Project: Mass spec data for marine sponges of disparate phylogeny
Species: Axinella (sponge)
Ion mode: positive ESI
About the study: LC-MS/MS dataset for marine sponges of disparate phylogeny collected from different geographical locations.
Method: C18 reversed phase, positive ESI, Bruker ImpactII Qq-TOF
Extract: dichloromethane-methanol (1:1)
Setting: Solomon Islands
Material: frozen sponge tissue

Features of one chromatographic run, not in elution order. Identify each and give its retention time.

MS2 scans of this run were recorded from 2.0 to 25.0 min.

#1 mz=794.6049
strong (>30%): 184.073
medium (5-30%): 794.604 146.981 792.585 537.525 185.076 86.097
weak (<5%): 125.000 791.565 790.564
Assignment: Likely formula C46H84NO7P ([M+H]+, ion C46H85NO7P+). Likely class: Glycerophospholipids. Eluted at 21.7 min.
Peak formulas, by exact mass: m/z 86.097 C5H12N+; m/z 184.073 C5H15NO4P+; m/z 537.525 C35H69O3+; m/z 794.604 C46H85NO7P+ (precursor)

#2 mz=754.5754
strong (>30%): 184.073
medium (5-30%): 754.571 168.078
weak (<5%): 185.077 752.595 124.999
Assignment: The ion is best explained as C43H81NO7P+. Eluted at 24.6 min.
Peak formulas, by exact mass: m/z 168.078 C5H15NO3P+; m/z 184.073 C5H15NO4P+; m/z 754.571 C43H81NO7P+ (precursor)

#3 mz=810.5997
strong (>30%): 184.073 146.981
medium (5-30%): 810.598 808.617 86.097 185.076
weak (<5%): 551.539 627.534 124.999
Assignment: Likely formula C46H84NO8P ([M+H]+, ion C46H85NO8P+). Likely class: Glycerophospholipids. Eluted at 21.7 min.
Peak formulas, by exact mass: m/z 86.097 C5H12N+; m/z 124.999 C2H6O4P+; m/z 184.073 C5H15NO4P+; m/z 551.539 C36H71O3+; m/z 627.534 C41H71O4+; m/z 810.598 C46H85NO8P+ (precursor)

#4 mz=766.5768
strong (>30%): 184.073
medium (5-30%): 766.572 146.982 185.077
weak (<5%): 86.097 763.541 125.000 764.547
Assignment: Composition C44H81NO7P+; not identified further. Likely class: Glycerophospholipids. Eluted at 21.7 min.
Peak formulas, by exact mass: m/z 86.097 C5H12N+; m/z 184.073 C5H15NO4P+; m/z 766.572 C44H81NO7P+ (precursor)

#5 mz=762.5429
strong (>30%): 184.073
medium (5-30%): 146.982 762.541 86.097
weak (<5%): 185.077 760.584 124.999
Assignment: Composition C42H78NNaO7P+; not identified further. Likely class: Glycerophospholipids. This ion alone may not settle the call. Eluted at 21.7 min.
Peak formulas, by exact mass: m/z 86.097 C5H12N+; m/z 146.982 C2H5NaO4P+; m/z 762.541 C42H78NNaO7P+ (precursor)

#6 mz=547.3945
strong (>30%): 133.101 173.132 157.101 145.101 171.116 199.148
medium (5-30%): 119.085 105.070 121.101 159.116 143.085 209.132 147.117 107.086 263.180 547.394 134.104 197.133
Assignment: Ion formula probably C40H51O+. Likely class: Prenol lipids. Eluted at 19.8 min.
Peak formulas, by exact mass: m/z 105.070 C8H9+; m/z 107.086 C8H11+; m/z 119.085 C9H11+; m/z 121.101 C9H13+; m/z 133.101 C10H13+; m/z 143.085 C11H11+; m/z 145.101 C11H13+; m/z 147.117 C11H15+; m/z 157.101 C12H13+; m/z 159.116 C12H15+; m/z 171.116 C13H15+; m/z 173.132 C13H17+; m/z 197.133 C15H17+; m/z 199.148 C15H19+; m/z 209.132 C16H17+; m/z 263.180 C20H23+; m/z 547.394 C40H51O+ (precursor)

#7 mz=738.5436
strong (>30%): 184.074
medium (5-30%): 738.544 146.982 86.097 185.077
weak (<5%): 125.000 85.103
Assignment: Likely formula C42H76NO7P ([M+H]+, ion C42H77NO7P+). Likely class: Glycerophospholipids. Eluted at 24.9 min.
Peak formulas, by exact mass: m/z 86.097 C5H12N+; m/z 184.074 C5H15NO4P+; m/z 738.544 C42H77NO7P+ (precursor)

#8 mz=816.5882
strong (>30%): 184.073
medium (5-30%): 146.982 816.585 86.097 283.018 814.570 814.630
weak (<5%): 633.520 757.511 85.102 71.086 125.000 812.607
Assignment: Composition C46H84NNaO7P+; not identified further. This ion alone may not settle the call. Eluted at 21.7 min.
Peak formulas, by exact mass: m/z 86.097 C5H12N+; m/z 146.982 C2H5NaO4P+; m/z 757.511 C43H75NaO7P+ (C3H9N lost); m/z 816.585 C46H84NNaO7P+ (precursor)
